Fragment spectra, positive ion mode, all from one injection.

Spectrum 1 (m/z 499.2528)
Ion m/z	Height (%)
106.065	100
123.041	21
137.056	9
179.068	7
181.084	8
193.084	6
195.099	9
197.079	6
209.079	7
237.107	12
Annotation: No confident match or formula. Observed at 741 s.

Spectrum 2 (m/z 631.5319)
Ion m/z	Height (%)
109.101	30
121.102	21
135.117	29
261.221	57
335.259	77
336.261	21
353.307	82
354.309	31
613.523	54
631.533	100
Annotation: Ion C40H71O5+, likely [M+H]+ of C40H70O5; structure open. Likely class: Glycerolipids. (p = 0.97). Observed at 653 s.
Peak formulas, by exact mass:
  631.533: C40H71O5+ (precursor)
  613.523: C40H69O4+ (loss of H2O)
  353.307: C22H41O3+
  335.259: C21H35O3+
  261.221: C18H29O+
  135.117: C10H15+
  121.102: C9H13+
  109.101: C8H13+

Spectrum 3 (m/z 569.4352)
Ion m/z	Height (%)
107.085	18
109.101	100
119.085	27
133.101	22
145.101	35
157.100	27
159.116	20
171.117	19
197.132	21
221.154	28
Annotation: Ion C40H57O2+, likely [M+H]+ of C40H56O2; structure open. Likely class: Prenol lipids. (p = 0.90). Observed at 639 s.
Peak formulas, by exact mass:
  221.154: C14H21O2+
  197.132: C15H17+
  171.117: C13H15+
  159.116: C12H15+
  157.100: C12H13+
  145.101: C11H13+
  133.101: C10H13+
  119.085: C9H11+
  109.101: C8H13+
  107.085: C8H11+
Possible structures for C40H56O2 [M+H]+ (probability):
  Zeaxanthin, CC(C=CC=C(C)C=CC1=C(C)CC(O)CC1(C)C)=CC=CC=C(C)C=CC=C(C)C=CC1=C(C)CC(O)CC1(C)C 30%
  CC(C=CC=C(C)C=CC1=C(C)CCCC1(C)C)=CC=CC=C(C)C=CC=C(C)C1=CC2C(C)(C)CC(O)CC2(C)O1 5%
  Cryptocapsin, CC(C=CC=C(C)C=CC(=O)C1(C)CC(O)CC1(C)C)=CC=CC=C(C)C=CC=C(C)C=CC1=C(C)CCCC1(C)C 4%
  none of these 61%

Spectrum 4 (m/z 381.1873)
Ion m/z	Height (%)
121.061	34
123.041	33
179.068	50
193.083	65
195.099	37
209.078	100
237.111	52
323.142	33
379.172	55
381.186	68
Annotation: Ion C18H30NaO7+, likely [M+Na]+ of C18H30O7; structure open. (p = 0.91). Observed at 784 s.
Peak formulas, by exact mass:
  381.186: C18H30NaO7+ (precursor)
  209.078: C9H14NaO4+ (loss of C9H16O3)
  193.083: C9H14NaO3+ (loss of C9H16O4)
  123.041: C5H8NaO2+
  121.061: C6H10NaO+

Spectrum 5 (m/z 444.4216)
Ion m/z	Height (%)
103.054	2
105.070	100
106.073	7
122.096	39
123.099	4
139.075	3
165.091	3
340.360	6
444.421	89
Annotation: Ion formula C30H54NO+; adduct and structure open. Likely class: Fatty Acyls. (p = 0.99). Observed at 650 s.
Peak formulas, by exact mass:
  444.421: C30H54NO+ (precursor)
  122.096: C8H12N+
  105.070: C8H9+

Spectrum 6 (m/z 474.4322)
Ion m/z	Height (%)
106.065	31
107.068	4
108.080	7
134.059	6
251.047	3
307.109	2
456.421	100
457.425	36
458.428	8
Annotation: Ion C31H56NO2+, likely [M+H]+ of C31H55NO2; structure open. (p = 0.89). Observed at 658 s.
Peak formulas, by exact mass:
  456.421: C31H54NO+ (loss of H2O)
  134.059: C8H8NO+
  108.080: C7H10N+
  106.065: C7H8N+

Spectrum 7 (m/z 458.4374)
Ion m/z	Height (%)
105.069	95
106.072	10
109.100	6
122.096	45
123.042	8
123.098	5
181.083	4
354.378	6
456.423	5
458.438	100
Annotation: Ion C31H56NO+, likely [M+H]+ of C31H55NO; structure open. Likely class: Fatty Acyls. (p = 0.95). Observed at 663 s.
Peak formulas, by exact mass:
  458.438: C31H56NO+ (precursor)
  122.096: C8H12N+
  109.100: C8H13+
  105.069: C8H9+
Possible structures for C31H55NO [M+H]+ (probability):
  CCCCCCCCCCCCCCCCCCCCCCC(=O)NCCc1ccccc1 (in silico) 17%
  none of these 83%

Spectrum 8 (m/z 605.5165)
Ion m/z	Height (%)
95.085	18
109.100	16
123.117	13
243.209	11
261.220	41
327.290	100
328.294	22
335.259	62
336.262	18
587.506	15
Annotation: Ion C38H69O5+, likely [M+H]+ of C38H68O5; structure open. Likely class: Glycerolipids. (p = 0.98). Observed at 650 s.
Peak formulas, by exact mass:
  587.506: C38H67O4+ (loss of H2O)
  335.259: C21H35O3+
  327.290: C20H39O3+
  261.220: C18H29O+
  243.209: C18H27+
  123.117: C9H15+
  109.100: C8H13+
  95.085: C7H11+

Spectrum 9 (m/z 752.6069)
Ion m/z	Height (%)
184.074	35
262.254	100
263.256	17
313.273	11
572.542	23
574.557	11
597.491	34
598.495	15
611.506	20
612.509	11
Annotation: Tentative: HexCer 18:2;O2/20:1 (C44H81NO8, [M+H]+). Class: hexosylceramide. Observed at 657 s.
Peak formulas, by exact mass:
  574.557: C38H72NO2+ (loss of C6H10O6)
  572.542: C38H70NO2+ (loss of C6H12O6)
  262.254: C18H32N+

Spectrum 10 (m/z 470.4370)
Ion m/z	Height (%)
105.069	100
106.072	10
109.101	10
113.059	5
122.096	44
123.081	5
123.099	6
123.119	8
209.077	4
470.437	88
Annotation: Ion C32H56NO+, likely [M+H]+ of C32H55NO; structure open. (p = 0.93). Observed at 653 s.
Peak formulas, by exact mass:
  470.437: C32H56NO+ (precursor)
  123.081: C8H11O+
  122.096: C8H12N+
  109.101: C8H13+
  105.069: C8H9+

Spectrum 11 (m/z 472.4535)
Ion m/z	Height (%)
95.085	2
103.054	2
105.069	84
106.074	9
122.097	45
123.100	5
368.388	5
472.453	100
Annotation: Ion C32H58NO+, likely [M+H]+ of C32H57NO; structure open. Likely class: Fatty Acyls. (p = 0.99). Observed at 679 s.
Peak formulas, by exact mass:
  472.453: C32H58NO+ (precursor)
  368.388: C24H50NO+ (loss of C8H8)
  122.097: C8H12N+
  105.069: C8H9+
Possible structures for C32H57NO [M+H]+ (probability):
  N-(2-phenylethyl) tetracosanamide, CCCCCCCCCCCCCCCCCCCCCCCC(=O)NCCc1ccccc1 50%
  none of these 50%

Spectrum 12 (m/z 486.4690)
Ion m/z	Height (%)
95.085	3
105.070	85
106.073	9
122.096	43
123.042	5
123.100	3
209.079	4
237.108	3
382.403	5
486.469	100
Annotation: Ion C33H60NO+, likely [M+H]+ of C33H59NO; structure open. Likely class: Fatty Acyls. (p = 0.97). Observed at 697 s.
Peak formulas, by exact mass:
  486.469: C33H60NO+ (precursor)
  382.403: C25H52NO+ (loss of C8H8)
  122.096: C8H12N+
  105.070: C8H9+
Possible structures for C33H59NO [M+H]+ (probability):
  CCCCCCCCCCCCCCCCCCCCCCCCC(=O)NCCc1ccccc1 (in silico) 14%
  none of these 86%

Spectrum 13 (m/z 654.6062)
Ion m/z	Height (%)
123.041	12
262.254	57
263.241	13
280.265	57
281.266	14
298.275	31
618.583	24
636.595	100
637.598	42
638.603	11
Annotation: Ion C40H80NO5+, likely [M+H]+ of C40H79NO5; structure open. Likely class: Sphingolipids. (p = 0.97). Observed at 714 s.
Peak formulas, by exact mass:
  636.595: C40H78NO4+ (loss of H2O)
  618.583: C40H76NO3+ (loss of 2 H2O)
  298.275: C18H36NO2+
  280.265: C18H34NO+
  262.254: C18H32N+

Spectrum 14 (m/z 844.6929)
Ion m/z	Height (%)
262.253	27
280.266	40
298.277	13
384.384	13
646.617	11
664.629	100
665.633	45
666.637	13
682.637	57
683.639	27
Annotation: Ion C48H94NO10+, likely [M+H]+ of C48H93NO10; structure open. Likely class: Sphingolipids. (p = 0.90). Observed at 712 s.
Peak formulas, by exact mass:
  682.637: C42H84NO5+ (loss of C6H10O5)
  646.617: C42H80NO3+ (loss of C6H14O7)
  384.384: C24H50NO2+
  262.253: C18H32N+

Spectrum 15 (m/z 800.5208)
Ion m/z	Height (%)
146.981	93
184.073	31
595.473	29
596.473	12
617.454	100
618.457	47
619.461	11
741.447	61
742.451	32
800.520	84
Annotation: Ion C44H76NNaO8P+, likely [M+Na]+ of C44H76NO8P; structure open. Likely class: Glycerophospholipids. (p = 0.97). Observed at 790 s.
Peak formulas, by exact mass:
  800.520: C44H76NNaO8P+ (precursor)
  741.447: C41H67NaO8P+ (loss of C3H9N)
  146.981: C2H5NaO4P+

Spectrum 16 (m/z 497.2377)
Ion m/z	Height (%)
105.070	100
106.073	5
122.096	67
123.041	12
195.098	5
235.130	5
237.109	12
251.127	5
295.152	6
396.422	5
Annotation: Unassigned. Observed at 720 s.

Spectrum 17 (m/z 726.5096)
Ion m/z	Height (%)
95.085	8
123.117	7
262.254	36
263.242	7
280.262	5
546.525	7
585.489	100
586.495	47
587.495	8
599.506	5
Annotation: Fragments are those of a phosphatidylethanolamine. Mass fits PE 35:4, C40H72NO8P, as [M+H]+. Observed at 633 s.
Peak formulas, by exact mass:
  599.506: C39H67O4+ (loss of CH6NO4P)
  585.489: C38H65O4+ (loss of C2H8NO4P)
  546.525: C36H68NO2+ (loss of C4H5O6P)
  280.262: C18H34NO+
  262.254: C18H32N+
  123.117: C9H15+
  95.085: C7H11+

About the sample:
Source given for the study: food metagenome
Instrument: maXis
Material: food and beverage
Extract: ethanol
Method: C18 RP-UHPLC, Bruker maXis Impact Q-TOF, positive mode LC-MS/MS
Project: Global Foodomics dataset 3500
Accession: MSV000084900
